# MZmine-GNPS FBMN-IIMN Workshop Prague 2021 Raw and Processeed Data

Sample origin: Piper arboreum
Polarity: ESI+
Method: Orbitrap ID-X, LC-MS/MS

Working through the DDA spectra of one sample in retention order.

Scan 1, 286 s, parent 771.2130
(119.049, 38); (147.044, 69) (C9H7O2+); (175.039, 296) (C10H7O3+); (207.065, 999) (C11H11O4+); (249.076, 43); (261.076, 50) (C14H13O5+);
(283.061, 88); (295.060, 37); (307.061, 51); (313.071, 65) (C17H13O6+); (321.096, 35); (337.071, 124) (C19H13O6+);
(349.070, 72) (C20H13O6+); (361.070, 40); (379.081, 106) (C21H15O7+); (391.081, 58) (C22H15O7+); (403.082, 31); (409.092, 30)
Result: Ion formula C37H39O18+; adduct and structure open. Class: Flavonoids.

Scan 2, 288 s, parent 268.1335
(190.078, 30); (191.085, 999) (C15H11+); (208.088, 36); (219.080, 356) (C16H11O+); (220.088, 67); (236.083, 95);
(251.107, 120) (C17H15O2+)
Result: Ion formula C17H18NO2+; adduct and structure open. Class: Aporphines.

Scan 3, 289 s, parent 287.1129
(61.028, 299) (C2H5O2+); (97.064, 484) (C6H9O+); (111.044, 392) (C6H7O2+); (121.028, 374) (C7H5O2+); (125.059, 814) (C7H9O2+); (135.044, 296) (C8H7O2+);
(137.059, 827) (C8H9O2+); (139.039, 744) (C7H7O3+); (139.075, 233) (C8H11O2+); (153.054, 999) (C8H9O3+); (163.039, 951); (167.034, 348) (C8H7O4+);
(167.070, 543) (C9H11O3+); (181.049, 556) (C9H9O4+); (195.065, 241) (C10H11O4+); (199.060, 503) (C9H11O5+); (213.076, 461) (C10H13O5+); (241.071, 685) (C11H13O6+)
Result: Likely formula C13H18O7 ([M+H]+, ion C13H19O7+).

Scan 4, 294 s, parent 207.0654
(65.039, 74) (C5H5+); (89.039, 39); (91.054, 999) (C7H7+); (98.962, 52); (115.964, 215); (118.042, 33);
(119.050, 518) (C8H7O+); (132.021, 55); (147.045, 247); (149.024, 59); (175.039, 32)
Result: [M+H-H2O]+ of C11H12O5: Sinapic acid, COc1cc(C=CC(=O)O)cc(OC)c1O, or an isomer much like it.
Ranked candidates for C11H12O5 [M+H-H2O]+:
Sinapic acid, COc1cc(C=CC(=O)O)cc(OC)c1O, p=0.46
none of these, p=0.54

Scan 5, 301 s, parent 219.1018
(91.054, 224) (C7H7+); (115.054, 173) (C9H7+); (128.062, 141) (C10H8+•); (129.070, 849) (C10H9+); (131.049, 121) (C9H7O+); (131.085, 669) (C10H11+);
(141.070, 678) (C11H9+); (144.057, 103) (C10H8O+•); (145.065, 118) (C10H9O+); (146.072, 95); (157.064, 258) (C11H9O+); (158.072, 386) (C11H10O+•);
(159.080, 222) (C11H11O+); (169.065, 158) (C12H9O+); (174.067, 999) (C11H10O2+•); (186.067, 198) (C12H10O2+•); (189.091, 307) (C12H13O2+); (201.091, 123) (C13H13O2+)
Result: Ion formula C13H15O3+; adduct and structure open.

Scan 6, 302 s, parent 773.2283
(167.070, 999) (C9H11O3+); (177.055, 193) (C10H9O3+); (182.991, 53); (209.081, 380) (C11H13O4+); (295.061, 71); (307.061, 145);
(325.070, 280) (C18H13O6+); (337.070, 358) (C19H13O6+); (349.072, 150); (355.081, 109) (C19H15O7+); (361.069, 124) (C21H13O6+); (363.088, 72);
(373.069, 100) (C22H13O6+); (379.081, 360) (C21H15O7+); (391.081, 563) (C22H15O7+); (409.093, 151); (573.111, 65); (587.154, 182)
Result: Likely formula C37H40O18 ([M+H]+, ion C37H41O18+).
Ranked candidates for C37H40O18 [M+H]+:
COc1cc(CCC(=O)OC2C(c3c(O)c(C4OC(CO)C(O)C(O)C4O)c(O)c4c(=O)cc(-c5ccc(O)cc5)oc34)OCC(O)C2O)cc(OC)c1O (in silico), p=0.10
COc1cc(CCC(=O)OC2C(c3c(O)c(C4OC(CO)C(O)C(O)C4O)c4oc(-c5ccc(O)cc5)cc(=O)c4c3O)OCC(O)C2O)cc(OC)c1O (in silico), p=0.03
none of these, p=0.87

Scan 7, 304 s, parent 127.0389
(53.039, 385) (C4H5+); (55.018, 157) (C3H3O+); (55.935, 176); (56.965, 112); (67.054, 42); (67.935, 330);
(69.034, 100) (C4H5O+); (71.049, 38); (81.034, 242) (C5H5O+); (81.070, 35); (84.960, 109); (85.946, 55);
(85.963, 44); (97.029, 999) (C5H5O2+); (109.029, 42) (C6H5O2+); (127.039, 88) (C6H7O3+ (precursor))
Result: Ion formula C6H7O3+; adduct and structure open.

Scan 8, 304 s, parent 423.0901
(156.824, 71); (167.031, 159) (C6H8NaO4+); (174.028, 213) (C8H7NaO3+•); (175.036, 679) (C8H8NaO3+); (185.042, 402) (C6H10NaO5+); (203.032, 114) (C9H8NaO4+);
(227.053, 556); (271.043, 334) (C9H12NaO8+); (337.089, 719) (C14H18NaO8+); (361.092, 98); (379.100, 999) (C16H20NaO9+); (399.386, 72);
(423.090, 129) (C17H20NaO11+ (precursor))
Result: Likely formula C17H20O11 ([M+Na]+, ion C17H20NaO11+). Class: Organooxygen compounds.
Ranked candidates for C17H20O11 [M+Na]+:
COC(=O)c1ccccc1OC1OC(COC(=O)CC(=O)O)C(O)C(O)C1O (in silico), p=0.21
none of these, p=0.79

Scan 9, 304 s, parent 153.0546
(65.038, 341) (C5H5+); (70.941, 352); (88.952, 198); (93.033, 98) (C6H5O+); (111.044, 97) (C6H7O2+); (111.968, 45);
(121.028, 999) (C7H5O2+)
Result: Likely formula C8H8O3 ([M+H]+, ion C8H9O3+).
Ranked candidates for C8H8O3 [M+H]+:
Methyl salicylate, COC(=O)c1ccccc1O, p=0.41
none of these, p=0.59

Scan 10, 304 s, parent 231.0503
(53.038, 176) (C4H5+); (55.018, 48) (C3H3O+); (69.033, 343) (C4H5O+); (81.033, 304) (C5H5O+); (85.028, 116) (C4H5O2+); (87.007, 142) (C3H3O3+);
(97.028, 999) (C5H5O2+); (99.044, 57) (C5H7O2+); (105.018, 46) (C3H5O4+); (109.028, 63) (C6H5O2+); (116.070, 129); (127.038, 33)
Result: Ion formula C9H11O7+; adduct and structure open.

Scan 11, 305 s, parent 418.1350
(69.033, 339) (C4H5O+); (71.049, 71) (C4H7O+); (73.028, 82) (C3H5O2+); (81.033, 235) (C5H5O+); (85.028, 717) (C4H5O2+); (87.007, 263) (C3H3O3+);
(97.028, 999) (C5H5O2+); (99.044, 242) (C5H7O2+); (105.018, 226) (C3H5O4+); (109.028, 233) (C6H5O2+); (115.942, 45); (121.028, 167) (C7H5O2+);
(127.039, 370) (C6H7O3+); (129.017, 64) (C5H5O4+); (145.049, 72) (C6H9O4+); (153.054, 370) (C8H9O3+); (159.028, 289) (C6H7O5+); (268.983, 52)
Result: Likely formula C17H20O11 ([M+NH4]+, ion C17H24NO11+). Class: Organooxygen compounds. Another ion of the same compound would help confirm this.

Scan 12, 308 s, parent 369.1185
(69.033, 171) (C4H5O+); (91.054, 61) (C7H7+); (119.049, 219) (C8H7O+); (147.044, 378) (C9H7O2+); (175.039, 999) (C10H7O3+); (207.065, 787) (C11H11O4+)
Result: Ion formula C17H21O9+; adduct and structure open.
Ranked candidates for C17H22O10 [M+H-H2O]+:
COc1cc(C=CC(=O)OC2C(O)C(O)OC(CO)C2O)cc(OC)c1O, p=0.06
Sinapoylhexoside, COc1cc(C=CC(=O)OC2OC(CO)C(O)C(O)C2O)cc(OC)c1O, p=0.05
COc1cc(C=CC(=O)OCC2OC(O)C(O)C(O)C2O)cc(OC)c1O, p=0.04
none of these, p=0.85

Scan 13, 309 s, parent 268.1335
(190.076, 34); (191.085, 826) (C15H11+); (195.081, 45); (208.088, 91); (218.075, 30); (219.056, 53);
(219.080, 999) (C16H11O+); (236.083, 139) (C16H12O2+•); (251.107, 543) (C17H15O2+)
Result: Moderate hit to 1-methoxy-5,6,6a,7-tetrahydro-4H-dibenzo[de,g]quinolin-2-ol, COc1c(O)cc2c3c1-c1ccccc1CC3NCC2; C17H17NO2 as [M+H]+. The formula is firmer than the structure.

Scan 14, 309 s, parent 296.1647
(58.065, 927) (C3H8N+); (191.086, 231) (C15H11+); (195.080, 38) (C14H11O+); (219.081, 759) (C16H11O+); (221.096, 35); (236.084, 78);
(251.107, 999) (C17H15O2+)
Result: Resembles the [M]+ spectrum of Magnoflorine (COc1ccc2c(c1O)-c1c(O)c(OC)cc3c1C(C2)[N+](C)(C)CC3, m/z 342.1700); the precursor differs by -CH2O2. That gives C19H22NO2+. The scaffold is a hypothesis.

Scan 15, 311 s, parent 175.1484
(53.939, 228); (55.054, 143) (C4H7+); (55.934, 63); (67.054, 84) (C5H7+); (69.070, 130) (C5H9+); (70.941, 59);
(79.054, 151) (C6H7+); (81.070, 331) (C6H9+); (91.054, 376) (C7H7+); (92.950, 64); (93.070, 103) (C7H9+); (95.085, 225) (C7H11+);
(105.069, 505) (C8H9+); (107.085, 64) (C8H11+); (119.085, 706) (C9H11+); (133.101, 999) (C10H13+); (145.101, 78) (C11H13+); (147.116, 69) (C11H15+)
Result: Ion formula C13H19+; adduct and structure open.

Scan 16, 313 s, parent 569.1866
(107.049, 999) (C7H7O+); (205.049, 134) (C11H9O4+); (247.059, 191) (C13H11O5+); (259.060, 98) (C14H11O5+); (271.060, 83) (C15H11O5+); (277.072, 148);
(289.071, 91); (301.071, 229) (C16H13O6+); (313.071, 153); (325.072, 77); (331.079, 96) (C17H15O7+); (353.100, 186);
(365.101, 152); (377.099, 108); (383.113, 165); (395.110, 101); (407.115, 117); (419.112, 161) (C24H19O7+)
Result: Likely formula C26H32O14 ([M+H]+, ion C26H33O14+).

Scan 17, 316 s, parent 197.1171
(51.940, 83); (59.049, 112) (C3H7O+); (67.054, 115) (C5H7+); (79.054, 99) (C6H7+); (81.070, 139) (C6H9+); (91.054, 375) (C7H7+);
(93.070, 380) (C7H9+); (95.049, 134) (C6H7O+); (105.069, 473) (C8H9+); (107.085, 999) (C8H11+); (109.064, 107) (C7H9O+); (109.101, 126) (C8H13+);
(119.049, 80) (C8H7O+); (119.085, 150) (C9H11+); (133.101, 785) (C10H13+); (135.116, 234) (C10H15+); (161.096, 145) (C11H13O+); (179.107, 155) (C11H15O2+)
Result: Likely formula C11H16O3 ([M+H]+, ion C11H17O3+).
Ranked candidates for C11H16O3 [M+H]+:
Loliolide, CC1(C)CC(O)CC2(C)OC(=O)C=C12, p=0.28
9-ethyl-8-hydroxy-4-oxatricyclo[5.2.1.02,6]decan-3-one, CCC1C(O)C2CC1C1C(=O)OCC21, p=0.09
8-hydroxy-5,5-dimethyl-4-oxatricyclo[5.2.1.02,6]decan-3-one, CC1(C)OC(=O)C2C3CC(O)C(C3)C21, p=0.07
8-ethyl-9-hydroxy-4-oxatricyclo[5.2.1.02,6]decan-3-one, CCC1C(O)C2CC1C1COC(=O)C21, p=0.06
none of these, p=0.50

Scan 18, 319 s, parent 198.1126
(53.038, 240) (C4H5+); (53.939, 107); (82.028, 31); (96.044, 999) (C5H6NO+); (124.039, 282) (C6H6NO2+); (126.955, 31)
Result: Ion formula C10H16NO3+; adduct and structure open.

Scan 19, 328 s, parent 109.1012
(53.038, 612) (C4H5+); (53.939, 79); (55.054, 236) (C4H7+); (56.965, 120); (65.038, 112) (C5H5+); (67.054, 999) (C5H7+);
(67.934, 76); (69.070, 53) (C5H9+); (70.941, 401); (79.054, 174) (C6H7+); (80.062, 44); (81.033, 136);
(81.069, 199) (C6H9+); (86.006, 149); (88.952, 462)
Result: Ion formula C8H13+; adduct and structure open. May be an in-source fragment.

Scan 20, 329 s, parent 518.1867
(81.033, 260) (C5H5O+); (85.028, 507) (C4H5O2+); (87.007, 171) (C3H3O3+); (91.054, 875) (C7H7+); (97.028, 457) (C5H5O2+); (99.044, 237) (C5H7O2+);
(103.039, 85) (C4H7O3+); (105.018, 211) (C3H5O4+); (109.028, 999) (C6H5O2+); (127.038, 973) (C6H7O3+); (129.018, 69) (C5H5O4+); (145.049, 115) (C6H9O4+);
(147.028, 62) (C5H7O5+); (159.028, 241) (C6H7O5+); (187.059, 37); (199.075, 43) (C13H11O2+); (213.039, 93) (C9H9O6+); (231.050, 128) (C9H11O7+)
Result: Likely formula C22H28O13 ([M+NH4]+, ion C22H32NO13+).

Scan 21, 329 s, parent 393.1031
(68.997, 40) (C3HO2+); (69.033, 459) (C4H5O+); (71.049, 91) (C4H7O+); (81.033, 999) (C5H5O+); (85.028, 703) (C4H5O2+); (87.007, 202) (C3H3O3+);
(95.920, 45); (97.028, 349) (C5H5O2+); (99.044, 518) (C5H7O2+); (103.038, 169) (C4H7O3+); (105.018, 68) (C3H5O4+); (109.028, 829) (C6H5O2+);
(127.039, 975) (C6H7O3+); (129.018, 185) (C5H5O4+); (145.049, 58) (C6H9O4+); (159.028, 84) (C6H7O5+)
Result: Ion formula C15H21O12+; adduct and structure open.

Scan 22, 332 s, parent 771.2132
(119.049, 84) (C8H7O+); (145.065, 53) (C10H9O+); (147.044, 160) (C9H7O2+); (175.039, 521) (C10H7O3+); (207.065, 999) (C11H11O4+); (217.050, 63) (C12H9O4+);
(249.075, 57) (C13H13O5+); (295.060, 52) (C17H11O5+); (313.071, 129) (C17H13O6+); (325.070, 99) (C18H13O6+); (337.070, 193) (C19H13O6+); (349.070, 53) (C20H13O6+);
(367.080, 140) (C20H15O7+); (379.081, 135) (C21H15O7+); (385.090, 53) (C20H17O8+); (391.080, 96) (C22H15O7+); (409.091, 68) (C22H17O8+); (427.102, 154) (C22H19O9+)
Result: Ion formula C37H39O18+; adduct and structure open.

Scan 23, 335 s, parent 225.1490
(55.054, 132) (C4H7+); (71.049, 559) (C4H7O+); (79.054, 66) (C6H7+); (81.069, 115) (C6H9+); (83.085, 61) (C6H11+); (91.054, 74) (C7H7+);
(93.069, 57) (C7H9+); (95.085, 153) (C7H11+); (97.064, 90) (C6H9O+); (99.044, 999) (C5H7O2+); (107.085, 412) (C8H11+); (109.064, 161) (C7H9O+);
(115.948, 60); (121.101, 133) (C9H13+); (123.080, 124) (C8H11O+); (123.116, 154) (C9H15+); (138.964, 59); (149.096, 54) (C10H13O+)
Result: Ion formula C13H21O3+; adduct and structure open. Another ion of the same compound would help confirm this.

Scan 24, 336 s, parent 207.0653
(57.935, 38); (65.039, 48) (C5H5+); (84.946, 52); (89.039, 51) (C7H5+); (91.054, 999) (C7H7+); (95.086, 42);
(97.953, 58); (98.962, 156); (102.957, 44); (105.070, 62) (C8H9+); (115.964, 537); (116.972, 85);
(118.042, 60); (119.049, 508) (C8H7O+); (121.102, 39); (146.036, 45); (147.044, 245) (C9H7O2+); (149.023, 76) (C8H5O3+)
Result: Ion formula C11H11O4+; adduct and structure open. Class: Cinnamic acids and derivatives. May be an in-source fragment.

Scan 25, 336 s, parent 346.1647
(105.070, 265) (C8H9+); (115.054, 69) (C9H7+); (133.065, 403) (C9H9O+); (137.060, 107) (C8H9O2+); (143.049, 61) (C10H7O+); (147.044, 52) (C9H7O2+);
(147.081, 46) (C10H11O+); (157.065, 67) (C11H9O+); (161.060, 689) (C10H9O2+); (163.075, 71) (C10H11O2+); (165.091, 51) (C10H13O2+); (167.070, 190) (C9H11O3+);
(175.075, 205) (C11H11O2+); (178.062, 151) (C10H10O3+•); (179.070, 49) (C10H11O3+); (181.086, 49) (C10H13O3+); (193.086, 604) (C11H13O3+); (194.094, 999) (C11H14O3+•)
Result: Ion formula C19H24NO5+; adduct and structure open.

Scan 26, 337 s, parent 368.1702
(114.055, 105) (C5H8NO2+); (142.086, 152) (C7H12NO2+); (167.070, 999) (C9H11O3+); (177.054, 37); (209.081, 62) (C11H13O4+)
Result: Ion formula C18H26NO7+; adduct and structure open.

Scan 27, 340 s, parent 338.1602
(86.060, 86) (C4H8NO+); (114.055, 365) (C5H8NO2+); (137.059, 999) (C8H9O2+); (142.086, 245) (C7H12NO2+); (179.071, 110) (C10H11O3+)
Result: Ion formula C17H24NO6+; adduct and structure open.

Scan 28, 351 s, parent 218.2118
(55.934, 455); (57.070, 405) (C4H9+); (60.044, 54) (C2H6NO+); (70.065, 628) (C4H8N+); (71.085, 116) (C5H11+); (88.075, 999) (C4H10NO+);
(90.947, 137); (96.961, 252); (102.091, 236) (C5H12NO+); (104.987, 52); (106.086, 421) (C4H12NO2+); (107.950, 87);
(114.971, 178); (128.950, 502); (132.981, 53); (135.945, 161); (200.201, 88) (C12H26NO+); (218.211, 182) (C12H28NO2+ (precursor))
Result: Ion formula C12H28NO2+; adduct and structure open.
Ranked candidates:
2-[2-hydroxyethyl(octyl)amino]ethanol, CCCCCCCCN(CCO)CCO as [M+H]+, p=0.34
Dodecanoic acid, CCCCCCCCCCCC(=O)O as [M+NH4]+, p=0.25
none of these, p=0.41

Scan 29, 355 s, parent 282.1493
(134.096, 41) (C9H12N+); (190.077, 41); (191.085, 45) (C15H11+); (203.085, 80) (C16H11+); (205.101, 112) (C16H13+); (207.080, 70) (C15H11O+);
(218.073, 133) (C16H10O+•); (219.080, 140) (C16H11O+); (221.060, 60); (221.096, 113) (C16H13O+); (222.104, 49); (233.096, 129) (C17H13O+);
(234.104, 924) (C17H14O+•); (235.075, 614); (236.083, 149) (C16H12O2+•); (249.091, 34); (250.099, 999) (C17H14O2+•); (265.122, 706) (C18H17O2+)
Result: Ion formula C18H20NO2+; adduct and structure open. Class: Aporphines.
